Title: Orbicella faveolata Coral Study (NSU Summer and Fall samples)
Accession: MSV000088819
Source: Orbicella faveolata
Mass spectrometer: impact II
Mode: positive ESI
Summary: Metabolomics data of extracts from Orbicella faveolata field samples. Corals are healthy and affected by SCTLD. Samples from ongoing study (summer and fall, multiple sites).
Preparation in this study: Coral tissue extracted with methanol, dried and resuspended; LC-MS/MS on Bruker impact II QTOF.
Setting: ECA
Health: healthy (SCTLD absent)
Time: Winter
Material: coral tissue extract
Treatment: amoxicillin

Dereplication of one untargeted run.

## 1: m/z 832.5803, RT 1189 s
• 86.096 [6%] C5H12N+
• 104.107 [37%] C5H14NO+
• 105.111 [3%]
• 132.102 [14%] C6H14NO2+
• 184.073 [100%] C5H15NO4P+
• 185.076 [7%]
• 372.382 [5%]
• 627.317 [7%]
• 829.612 [5%]
• 832.580 [49%] C48H83NO8P+ (precursor)
Result: phosphatidylcholine; PC 40:7; C48H82NO8P; [M+H]+. Sum composition; the individual chains are not resolved.

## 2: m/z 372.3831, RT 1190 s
• 74.060 [24%] C3H8NO+
• 85.102 [2%] C6H13+
• 92.071 [1%] C3H10NO2+
• 372.383 [100%] C23H50NO2+ (precursor)
Result: Ion C23H50NO2+, likely [M+H]+ of C23H49NO2; structure open.

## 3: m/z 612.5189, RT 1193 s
• 81.070 [8%] C6H9+
• 83.086 [5%] C6H11+
• 85.029 [87%] C4H5O2+
• 86.032 [3%]
• 93.070 [4%] C7H9+
• 95.086 [12%] C7H11+
• 97.101 [6%] C7H13+
• 99.044 [22%] C5H7O2+
• 107.086 [4%] C8H11+
• 109.102 [8%] C8H13+
• 121.102 [4%] C9H13+
• 135.117 [5%] C10H15+
• 144.102 [8%]
• 165.164 [4%] C12H21+
• 177.164 [7%] C13H21+
• 193.159 [5%] C13H21O+
• 195.175 [7%] C13H23O+
• 257.248 [5%] C16H33O2+
• 295.190 [5%] C17H27O4+
• 297.207 [9%] C17H29O4+
• 610.503 [35%]
• 612.518 [100%] C36H70NO6+ (precursor)
Result: The ion is best explained as C36H70NO6+.

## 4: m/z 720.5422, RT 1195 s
• 85.029 [3%]
• 86.097 [4%] C5H12N+
• 104.107 [100%] C5H14NO+
• 105.111 [6%]
• 132.102 [32%] C6H14NO2+
• 133.104 [2%]
• 178.107 [5%] C7H16NO4+
• 184.074 [4%]
• 718.560 [3%]
• 720.538 [94%] C42H74NO8+ (precursor)
Result: Ion C42H74NO8+, likely [M+H]+ of C42H73NO8; structure open.

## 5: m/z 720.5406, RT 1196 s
• 85.028 [2%]
• 86.097 [3%]
• 104.107 [100%] C5H14NO+
• 105.110 [6%]
• 132.102 [29%] C6H14NO2+
• 133.105 [2%]
• 178.107 [6%] C7H16NO4+
• 184.074 [3%]
• 720.539 [87%] C42H74NO8+ (precursor)
Result: Ion C42H74NO8+, likely [M+H]+ of C42H73NO8; structure open. Likely class: Glycerolipids.

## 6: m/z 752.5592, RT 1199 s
• 81.070 [24%] C6H9+
• 91.055 [14%] C7H7+
• 93.070 [20%] C7H9+
• 95.086 [29%] C7H11+
• 105.070 [16%] C8H9+
• 107.086 [14%] C8H11+
• 109.101 [16%] C8H13+
• 119.086 [22%] C9H11+
• 121.101 [14%] C9H13+
• 129.055 [13%] C6H9O3+
• 133.101 [15%] C10H13+
• 184.074 [20%] C5H15NO4P+
• 203.179 [16%] C15H23+
• 280.263 [15%] C18H34NO+
• 294.315 [15%] C20H40N+
• 361.273 [100%] C23H37O3+
• 362.277 [20%]
• 392.292 [57%] C20H43NO4P+
• 572.502 [20%]
• 611.539 [21%] C41H71O3+
• 734.554 [14%]
• 752.557 [90%] C43H79NO7P+ (precursor)
Result: Composition C43H79NO7P+; not identified further.

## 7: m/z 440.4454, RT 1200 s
• 97.101 [5%] C7H13+
• 123.117 [4%]
• 184.206 [100%] C12H26N+
• 185.209 [10%]
• 202.217 [9%] C12H28NO+
• 256.264 [17%] C16H34NO+
• 422.437 [11%] C28H56NO+ (H2O lost)
• 440.445 [32%] C28H58NO2+ (precursor)
Result: Ion C28H58NO2+, likely [M+H]+ of C28H57NO2; structure open.

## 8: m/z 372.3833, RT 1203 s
• 71.086 [1%] C5H11+
• 74.060 [24%] C3H8NO+
• 85.101 [1%] C6H13+
• 92.071 [1%] C3H10NO2+
• 372.383 [100%] C23H50NO2+ (precursor)
Result: Ion C23H50NO2+, likely [M+H]+ of C23H49NO2; structure open.

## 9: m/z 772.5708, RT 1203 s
• 86.097 [4%] C5H12N+
• 104.107 [100%] C5H14NO+
• 105.111 [5%]
• 132.102 [29%] C6H14NO2+
• 133.106 [3%]
• 178.107 [7%] C7H16NO4+
• 184.073 [29%] C9H12O4+•
• 185.077 [2%]
• 494.347 [2%]
• 770.554 [20%]
• 772.570 [78%] C46H78NO8+ (precursor)
Result: Ion C46H78NO8+, likely [M+H]+ of C46H77NO8; structure open. Likely class: Glycerolipids.

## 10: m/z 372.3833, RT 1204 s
• 71.086 [1%] C5H11+
• 74.060 [23%] C3H8NO+
• 75.064 [1%]
• 85.101 [2%] C6H13+
• 92.071 [1%] C3H10NO2+
• 372.383 [100%] C23H50NO2+ (precursor)
Result: Ion C23H50NO2+, likely [M+H]+ of C23H49NO2; structure open.

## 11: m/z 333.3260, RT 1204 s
• 135.092 [5%] C8H11N2+
• 136.099 [3%] C8H12N2+•
• 221.201 [11%] C14H25N2+
• 235.217 [32%] C15H27N2+ (C7H14 lost)
• 249.233 [9%] C16H29N2+ (C6H12 lost)
• 318.303 [5%] C21H38N2+•
• 331.310 [4%]
• 333.326 [100%] C22H41N2+ (precursor)
Result: Ion formula probably C22H41N2+.

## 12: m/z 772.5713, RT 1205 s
• 86.097 [5%] C5H12N+
• 104.107 [100%] C5H14NO+
• 105.110 [5%]
• 132.102 [31%] C6H14NO2+
• 133.106 [2%]
• 178.108 [6%] C7H16NO4+
• 184.073 [26%] C9H12O4+•
• 185.077 [2%]
• 494.349 [3%]
• 770.557 [13%]
• 772.571 [87%] C46H78NO8+ (precursor)
Result: Ion C46H78NO8+, likely [M+H]+ of C46H77NO8; structure open.

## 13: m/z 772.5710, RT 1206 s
• 86.096 [4%] C5H12N+
• 104.107 [100%] C5H14NO+
• 105.110 [5%]
• 132.102 [33%] C6H14NO2+
• 133.105 [2%]
• 178.108 [6%] C7H16NO4+
• 184.074 [22%] C9H12O4+•
• 185.077 [2%]
• 494.347 [2%]
• 770.556 [10%]
• 772.570 [86%] C46H78NO8+ (precursor)
Result: Ion C46H78NO8+, likely [M+H]+ of C46H77NO8; structure open. Likely class: Glycerolipids.

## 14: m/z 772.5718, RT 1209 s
• 86.096 [4%] C5H12N+
• 104.107 [100%] C5H14NO+
• 105.111 [5%]
• 132.102 [31%] C6H14NO2+
• 178.108 [6%] C7H16NO4+
• 184.073 [16%] C9H12O4+•
• 494.347 [2%]
• 770.553 [5%]
• 772.571 [83%] C46H78NO8+ (precursor)
Result: Ion formula probably C46H78NO8+.

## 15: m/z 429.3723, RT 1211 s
• 71.085 [3%]
• 81.070 [2%]
• 85.102 [3%]
• 95.086 [2%]
• 135.081 [3%]
• 137.095 [5%] C9H13O+
• 149.097 [13%] C10H13O+
• 163.112 [9%] C11H15O+
• 165.091 [100%] C10H13O2+
• 166.095 [10%]
• 175.112 [2%]
• 177.091 [14%] C11H13O2+
• 187.111 [2%]
• 191.106 [16%] C12H15O2+
• 192.111 [3%]
• 205.123 [9%] C13H17O2+
• 219.138 [2%]
• 429.372 [74%] C29H49O2+ (precursor)
Result: Composition C29H49O2+; not identified further. Likely class: Prenol lipids.
Candidates for C29H48O2 [M+H]+, with the chance of each: Cc1c(C)c2c(c(C)c1O)CCC(C)(C=CCC(C)CCCC(C)CCCC(C)C)O2: 0.26; not listed: 0.74

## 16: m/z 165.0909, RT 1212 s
• 77.038 [3%] C6H5+ (C4H8O2 lost)
• 79.054 [3%] C6H7+ (C4H6O2 lost)
• 81.070 [4%] C6H9+ (C4H4O2 lost)
• 91.054 [6%] C7H7+ (C3H6O2 lost)
• 107.049 [13%] C7H7O+ (C3H6O lost)
• 109.102 [5%] C8H13+ (C2O2 lost)
• 119.085 [7%] C9H11+ (CH2O2 lost)
• 121.065 [3%] C8H9O+ (C2H4O lost)
• 122.072 [11%] C8H10O+•
• 137.096 [22%] C9H13O+ (CO lost)
• 165.091 [100%] C10H13O2+ (precursor)
Result: Composition C10H13O2+; not identified further. May be an in-source fragment.

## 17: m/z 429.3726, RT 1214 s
• 71.086 [2%]
• 81.070 [2%]
• 85.101 [2%]
• 95.086 [3%]
• 109.101 [3%]
• 135.080 [3%]
• 137.096 [6%] C9H13O+
• 149.096 [13%] C10H13O+
• 163.112 [9%] C11H15O+
• 165.091 [100%] C10H13O2+
• 166.095 [10%]
• 173.096 [2%]
• 176.084 [2%]
• 177.091 [12%] C11H13O2+
• 191.107 [21%] C12H15O2+
• 205.122 [10%] C13H17O2+
• 219.138 [2%]
• 429.372 [83%] C29H49O2+ (precursor)
Result: Composition C29H49O2+; not identified further. Likely class: Prenol lipids.
Candidates for C29H48O2 [M+H]+, with the chance of each: Cc1c(C)c2c(c(C)c1O)CCC(C)(C=CCC(C)CCCC(C)CCCC(C)C)O2: 0.26; not listed: 0.74

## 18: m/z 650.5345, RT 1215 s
• 81.070 [9%] C6H9+
• 83.086 [4%] C6H11+
• 85.029 [58%] C4H5O2+
• 93.070 [4%] C7H9+
• 95.086 [17%] C7H11+
• 97.101 [3%] C7H13+
• 103.039 [3%] C4H7O3+
• 107.085 [3%] C8H11+
• 109.101 [14%] C8H13+
• 121.102 [5%] C9H13+
• 123.080 [3%] C8H11O+
• 123.117 [4%] C9H15+
• 133.102 [3%] C10H13+
• 135.117 [4%] C10H15+
• 144.102 [9%]
• 149.133 [3%] C11H17+
• 163.148 [5%] C12H19+
• 165.164 [13%] C12H21+
• 189.164 [8%] C14H21+
• 207.175 [11%] C14H23O+
• 648.520 [8%]
• 650.533 [100%] C39H72NO6+ (precursor)
Result: Level 4: C39H72NO6+.

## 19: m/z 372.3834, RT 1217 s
• 74.060 [22%] C3H8NO+
• 85.101 [1%] C6H13+
• 92.071 [1%] C3H10NO2+
• 372.382 [100%] C23H50NO2+ (precursor)
Result: Ion C23H50NO2+, likely [M+H]+ of C23H49NO2; structure open.

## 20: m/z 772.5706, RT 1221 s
• 86.097 [4%] C5H12N+
• 104.107 [100%] C5H14NO+
• 105.111 [6%]
• 132.102 [32%] C6H14NO2+
• 178.108 [6%] C7H16NO4+
• 184.073 [27%] C9H12O4+•
• 772.570 [99%] C46H78NO8+ (precursor)
Result: Ion formula probably C46H78NO8+.
